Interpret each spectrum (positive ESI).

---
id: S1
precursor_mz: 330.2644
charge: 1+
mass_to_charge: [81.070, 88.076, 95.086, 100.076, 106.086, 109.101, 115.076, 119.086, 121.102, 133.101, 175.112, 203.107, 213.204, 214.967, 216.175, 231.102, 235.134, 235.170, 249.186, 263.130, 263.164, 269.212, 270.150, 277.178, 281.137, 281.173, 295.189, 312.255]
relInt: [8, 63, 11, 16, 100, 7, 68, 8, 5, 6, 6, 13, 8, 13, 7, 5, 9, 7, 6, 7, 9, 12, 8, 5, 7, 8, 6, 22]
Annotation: Fragments: 115.076 C6H11O2+, 106.086 C4H12NO2+, 88.076 C4H10NO+. Composition C18H36NO4+; not identified further. RT 509 s.

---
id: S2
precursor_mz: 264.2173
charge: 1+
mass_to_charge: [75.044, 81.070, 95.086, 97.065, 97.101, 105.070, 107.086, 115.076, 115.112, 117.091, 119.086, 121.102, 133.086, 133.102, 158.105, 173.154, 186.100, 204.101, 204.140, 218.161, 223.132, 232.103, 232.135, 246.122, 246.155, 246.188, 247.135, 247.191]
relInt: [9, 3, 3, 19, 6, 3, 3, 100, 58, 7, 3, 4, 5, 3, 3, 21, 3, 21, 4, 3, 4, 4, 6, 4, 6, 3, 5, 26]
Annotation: C13H30NO4+; most likely C13H26O4 as [M+NH4]+. No structure assigned. RT 511 s.

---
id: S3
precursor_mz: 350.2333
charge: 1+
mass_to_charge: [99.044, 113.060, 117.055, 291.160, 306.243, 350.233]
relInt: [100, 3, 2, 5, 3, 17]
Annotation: Peaks explained: 291.160 C17H23O4+, 99.044 C5H7O2+. Composition C20H32NO4+; not identified further. RT 512 s.

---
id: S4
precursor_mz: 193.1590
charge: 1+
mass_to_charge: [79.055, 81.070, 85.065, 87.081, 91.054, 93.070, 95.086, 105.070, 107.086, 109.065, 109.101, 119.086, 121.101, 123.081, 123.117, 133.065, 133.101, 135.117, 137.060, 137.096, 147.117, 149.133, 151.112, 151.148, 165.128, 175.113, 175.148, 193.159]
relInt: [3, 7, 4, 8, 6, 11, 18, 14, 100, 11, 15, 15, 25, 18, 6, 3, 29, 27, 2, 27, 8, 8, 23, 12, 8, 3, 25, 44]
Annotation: Composition C13H21O+; not identified further. RT 517 s.

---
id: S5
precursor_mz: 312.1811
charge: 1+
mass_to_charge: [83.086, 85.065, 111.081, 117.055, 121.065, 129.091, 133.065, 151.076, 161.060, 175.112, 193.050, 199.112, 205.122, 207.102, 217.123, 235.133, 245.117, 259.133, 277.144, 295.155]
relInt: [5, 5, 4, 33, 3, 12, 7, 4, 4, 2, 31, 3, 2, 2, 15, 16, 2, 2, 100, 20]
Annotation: Main product ions: 295.155 C16H23O5+, 277.144 C16H21O4+, 117.055 C5H9O3+. C16H26NO5+; most likely C16H22O5 as [M+NH4]+. No structure assigned. RT 519 s.

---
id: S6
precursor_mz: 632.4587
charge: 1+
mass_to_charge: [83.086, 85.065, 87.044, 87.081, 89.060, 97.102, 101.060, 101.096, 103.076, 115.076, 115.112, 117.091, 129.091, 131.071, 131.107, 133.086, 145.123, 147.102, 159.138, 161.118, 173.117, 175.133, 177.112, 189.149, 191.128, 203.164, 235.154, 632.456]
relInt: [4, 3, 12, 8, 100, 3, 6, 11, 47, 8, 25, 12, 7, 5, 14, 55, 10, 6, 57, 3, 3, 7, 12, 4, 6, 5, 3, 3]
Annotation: C30H66NO12+; most likely C30H62O12 as [M+NH4]+. No structure assigned. Class: Organooxygen compounds. RT 522 s.

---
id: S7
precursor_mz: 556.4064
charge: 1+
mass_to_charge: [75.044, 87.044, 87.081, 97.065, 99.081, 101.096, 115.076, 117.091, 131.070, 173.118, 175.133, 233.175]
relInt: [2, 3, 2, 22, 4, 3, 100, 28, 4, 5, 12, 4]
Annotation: C27H58NO10+; most likely C27H54O10 as [M+NH4]+. No structure assigned. RT 525 s.

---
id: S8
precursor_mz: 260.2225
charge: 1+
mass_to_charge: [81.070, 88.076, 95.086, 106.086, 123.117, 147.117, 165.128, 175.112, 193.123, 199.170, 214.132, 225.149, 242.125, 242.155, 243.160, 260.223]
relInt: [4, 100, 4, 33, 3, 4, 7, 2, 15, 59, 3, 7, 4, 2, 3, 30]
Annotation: Fragments: 199.170 C12H23O2+, 88.076 C4H10NO+. C14H30NO3+; most likely C14H29NO3 as [M+H]+. No structure assigned. Class: Fatty Acyls. RT 526 s.
Possible structures for C14H29NO3 [M+H]+ (probability): N,N-bis(2-hydroxyethyl)decanamide, CCCCCCCCCC(=O)N(CCO)CCO, p=37% | 2-(2-hydroxyethylamino)ethyl decanoate, CCCCCCCCCC(=O)OCCNCCO, p=8% | something else, p=55%

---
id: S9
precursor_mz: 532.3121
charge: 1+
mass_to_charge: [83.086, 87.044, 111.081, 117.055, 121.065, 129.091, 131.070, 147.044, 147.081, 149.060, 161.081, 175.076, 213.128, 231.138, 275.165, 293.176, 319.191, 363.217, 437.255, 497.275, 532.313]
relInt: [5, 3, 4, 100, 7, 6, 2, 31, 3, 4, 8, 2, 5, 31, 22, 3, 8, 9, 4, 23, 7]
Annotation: Peaks explained: 497.275 C26H41O9+, 231.138 C15H19O2+, 147.044 C9H7O2+, 117.055 C5H9O3+. C26H46NO10+; most likely C26H42O10 as [M+NH4]+. No structure assigned. RT 526 s.

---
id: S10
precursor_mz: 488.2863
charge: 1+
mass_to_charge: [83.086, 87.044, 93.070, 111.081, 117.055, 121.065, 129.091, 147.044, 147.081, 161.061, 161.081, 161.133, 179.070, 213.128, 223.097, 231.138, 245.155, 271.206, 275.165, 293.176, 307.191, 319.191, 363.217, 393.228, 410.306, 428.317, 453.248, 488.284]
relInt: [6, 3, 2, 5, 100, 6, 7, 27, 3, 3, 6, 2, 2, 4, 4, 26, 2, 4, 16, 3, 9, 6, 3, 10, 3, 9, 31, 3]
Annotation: C24H42NO9+; most likely C24H38O9 as [M+NH4]+. No structure assigned. RT 527 s.

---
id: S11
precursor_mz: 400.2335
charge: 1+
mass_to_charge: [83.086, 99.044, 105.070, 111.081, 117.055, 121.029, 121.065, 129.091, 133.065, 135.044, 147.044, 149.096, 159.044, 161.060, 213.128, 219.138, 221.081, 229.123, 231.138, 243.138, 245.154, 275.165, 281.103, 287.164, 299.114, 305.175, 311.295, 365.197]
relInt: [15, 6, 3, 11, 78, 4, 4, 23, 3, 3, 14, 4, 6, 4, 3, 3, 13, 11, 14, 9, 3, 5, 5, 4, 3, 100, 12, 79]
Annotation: Fragments: 365.197 C20H29O6+, 305.175 C18H25O4+, 147.044 C9H7O2+, 129.091 C7H13O2+, 117.055 C5H9O3+, 83.086 C6H11+. C20H34NO7+; most likely C20H30O7 as [M+NH4]+. No structure assigned. RT 529 s.

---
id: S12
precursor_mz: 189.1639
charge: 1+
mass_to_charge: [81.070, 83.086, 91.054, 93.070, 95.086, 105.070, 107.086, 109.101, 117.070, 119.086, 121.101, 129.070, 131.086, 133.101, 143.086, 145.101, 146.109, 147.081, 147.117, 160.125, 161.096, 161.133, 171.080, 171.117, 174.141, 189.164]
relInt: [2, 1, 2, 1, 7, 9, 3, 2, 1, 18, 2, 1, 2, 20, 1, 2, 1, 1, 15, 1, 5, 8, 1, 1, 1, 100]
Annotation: Fragments: 161.133 C12H17+, 147.117 C11H15+, 119.086 C9H11+, 107.086 C8H11+, 105.070 C8H9+, 95.086 C7H11+. Composition C14H21+; not identified further. RT 533 s.

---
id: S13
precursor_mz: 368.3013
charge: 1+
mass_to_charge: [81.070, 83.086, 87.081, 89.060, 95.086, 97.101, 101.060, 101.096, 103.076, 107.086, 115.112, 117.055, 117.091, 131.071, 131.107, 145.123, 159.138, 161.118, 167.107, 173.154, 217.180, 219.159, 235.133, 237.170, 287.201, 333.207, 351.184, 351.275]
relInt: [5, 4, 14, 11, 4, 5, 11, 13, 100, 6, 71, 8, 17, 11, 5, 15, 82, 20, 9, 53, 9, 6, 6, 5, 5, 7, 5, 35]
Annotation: Peaks explained: 173.154 C10H21O2+, 159.138 C9H19O2+, 115.112 C7H15O+, 103.076 C5H11O2+. C18H42NO6+; most likely C18H38O6 as [M+NH4]+. No structure assigned. Class: Organooxygen compounds. RT 535 s.

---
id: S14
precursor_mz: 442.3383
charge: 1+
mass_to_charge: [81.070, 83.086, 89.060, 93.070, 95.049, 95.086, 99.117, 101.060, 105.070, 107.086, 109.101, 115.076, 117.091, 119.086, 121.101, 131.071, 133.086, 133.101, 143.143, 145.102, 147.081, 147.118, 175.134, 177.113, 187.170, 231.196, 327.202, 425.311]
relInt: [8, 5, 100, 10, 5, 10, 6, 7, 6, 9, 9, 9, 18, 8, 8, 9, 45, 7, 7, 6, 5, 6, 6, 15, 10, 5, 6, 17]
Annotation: Peaks explained: 425.311 C21H45O8+, 177.113 C8H17O4+, 117.091 C6H13O2+, 89.060 C4H9O2+. C21H48NO8+; most likely C21H44O8 as [M+NH4]+. No structure assigned. Class: Organooxygen compounds. RT 537 s.
Possible structures for C21H44O8 [M+NH4]+ (probability): CCCCCCCOCCOCCOCCOCCOCCOCCOCCO, p=48% | CCC(C)CCCOCCOCCOCCOCCOCCOCCOCCO, p=6% | something else, p=46%

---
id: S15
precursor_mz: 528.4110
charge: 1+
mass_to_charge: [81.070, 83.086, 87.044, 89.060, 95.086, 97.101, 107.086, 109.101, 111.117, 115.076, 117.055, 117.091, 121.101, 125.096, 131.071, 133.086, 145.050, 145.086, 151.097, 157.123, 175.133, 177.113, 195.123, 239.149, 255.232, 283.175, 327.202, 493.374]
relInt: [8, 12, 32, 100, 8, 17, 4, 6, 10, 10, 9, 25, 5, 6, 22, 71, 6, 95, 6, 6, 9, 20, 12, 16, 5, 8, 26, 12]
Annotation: C26H58NO9+; most likely C26H54O9 as [M+NH4]+. No structure assigned. RT 538 s.

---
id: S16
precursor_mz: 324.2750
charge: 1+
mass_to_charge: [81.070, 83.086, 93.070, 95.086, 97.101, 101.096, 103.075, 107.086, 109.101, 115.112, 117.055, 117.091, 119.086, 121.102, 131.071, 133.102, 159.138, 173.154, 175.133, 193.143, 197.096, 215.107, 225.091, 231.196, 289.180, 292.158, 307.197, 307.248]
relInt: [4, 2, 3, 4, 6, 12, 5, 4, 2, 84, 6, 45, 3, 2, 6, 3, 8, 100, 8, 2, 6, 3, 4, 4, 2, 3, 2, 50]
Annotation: Peaks explained: 307.248 C16H35O5+, 173.154 C10H21O2+, 159.138 C9H19O2+, 117.091 C6H13O2+, 115.112 C7H15O+, 101.096 C6H13O+. C16H38NO5+; most likely C16H34O5 as [M+NH4]+. No structure assigned. Class: Organooxygen compounds. RT 540 s.
Possible structures for C16H34O5 [M+NH4]+ (probability): CCCCOCC(C)OCC(C)OCC(C)OCC(C)O, p=45% | 3-[3-[3-(3-butoxypropoxy)propoxy]propoxy]propan-1-ol, CCCCOCCCOCCCOCCCOCCCO, p=16% | 2-[2-[2-(2-butoxypropoxy)propoxy]propoxy]propan-1-ol, CCCCOC(C)COC(C)COC(C)COC(C)CO, p=4% | something else, p=35%

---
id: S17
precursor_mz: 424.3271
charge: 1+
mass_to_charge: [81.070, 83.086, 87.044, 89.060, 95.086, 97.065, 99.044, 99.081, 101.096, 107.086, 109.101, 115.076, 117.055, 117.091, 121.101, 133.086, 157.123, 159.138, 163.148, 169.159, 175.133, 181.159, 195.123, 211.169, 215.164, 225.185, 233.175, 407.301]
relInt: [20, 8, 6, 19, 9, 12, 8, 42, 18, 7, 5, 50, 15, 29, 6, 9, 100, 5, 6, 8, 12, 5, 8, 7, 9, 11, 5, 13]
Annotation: C21H46NO7+; most likely C21H42O7 as [M+NH4]+. No structure assigned. Class: Organooxygen compounds. RT 542 s.
Possible structures for C21H42O7 [M+NH4]+ (probability): C=CCOCC(C)OCC(C)OCC(C)OCC(C)OCC(C)OCC(C)O, p=33% | C=CCOCCCOCCCOCCCOCCCOCCCOCCCO (in silico), p=4% | something else, p=63%

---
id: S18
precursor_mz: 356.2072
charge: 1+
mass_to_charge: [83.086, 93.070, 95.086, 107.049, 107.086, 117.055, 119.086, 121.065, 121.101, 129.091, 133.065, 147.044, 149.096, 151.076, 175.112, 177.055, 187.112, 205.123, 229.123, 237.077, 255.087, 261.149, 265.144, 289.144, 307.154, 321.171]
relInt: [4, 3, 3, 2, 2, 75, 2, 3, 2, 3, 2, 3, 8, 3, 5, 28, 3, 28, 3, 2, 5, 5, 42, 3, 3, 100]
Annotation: Fragments: 321.171 C18H25O5+, 117.055 C5H9O3+. Composition C18H30NO6+; not identified further. RT 543 s.

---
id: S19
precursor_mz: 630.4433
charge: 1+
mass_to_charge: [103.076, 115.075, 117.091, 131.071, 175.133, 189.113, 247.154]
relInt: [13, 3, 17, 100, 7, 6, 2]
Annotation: Fragments: 175.133 C9H19O3+, 131.071 C6H11O3+, 117.091 C6H13O2+, 103.076 C5H11O2+. C30H64NO12+; most likely C30H60O12 as [M+NH4]+. No structure assigned. RT 543 s.
Possible structures for C30H60O12 [M+NH4]+ (probability): CC(O)COC(C)COC(C)COC(C)COC(C)COC(C)COC(C)COC(C)COC(C)COC(C)C(=O)O (in silico), p=9% | CC(O)COC(C)COC(C)COC(C)COC(C)COC(C)COC(C)COC(C)COC(C)COCCC(=O)O, p=6% | something else, p=85%

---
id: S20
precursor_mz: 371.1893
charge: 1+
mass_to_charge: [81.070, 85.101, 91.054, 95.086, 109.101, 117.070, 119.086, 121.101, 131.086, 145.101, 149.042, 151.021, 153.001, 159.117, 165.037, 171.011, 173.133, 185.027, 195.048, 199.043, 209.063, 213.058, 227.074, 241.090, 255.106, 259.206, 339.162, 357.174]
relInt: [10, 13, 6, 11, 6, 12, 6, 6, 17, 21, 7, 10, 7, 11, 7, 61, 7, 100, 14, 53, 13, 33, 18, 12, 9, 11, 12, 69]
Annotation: Assigned ions: 357.174 C18H29O5S+, 213.058 C10H13O3S+, 199.043 C9H11O3S+, 185.027 C8H9O3S+, 171.011 C7H7O3S+, 145.101 C11H13+. C19H31O5S+; most likely C19H30O5S as [M+H]+. No structure assigned. Class: Benzene and substituted derivatives. RT 544 s.

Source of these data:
Source given for the study: environmental samples
Instrument: Q Exactive
Material: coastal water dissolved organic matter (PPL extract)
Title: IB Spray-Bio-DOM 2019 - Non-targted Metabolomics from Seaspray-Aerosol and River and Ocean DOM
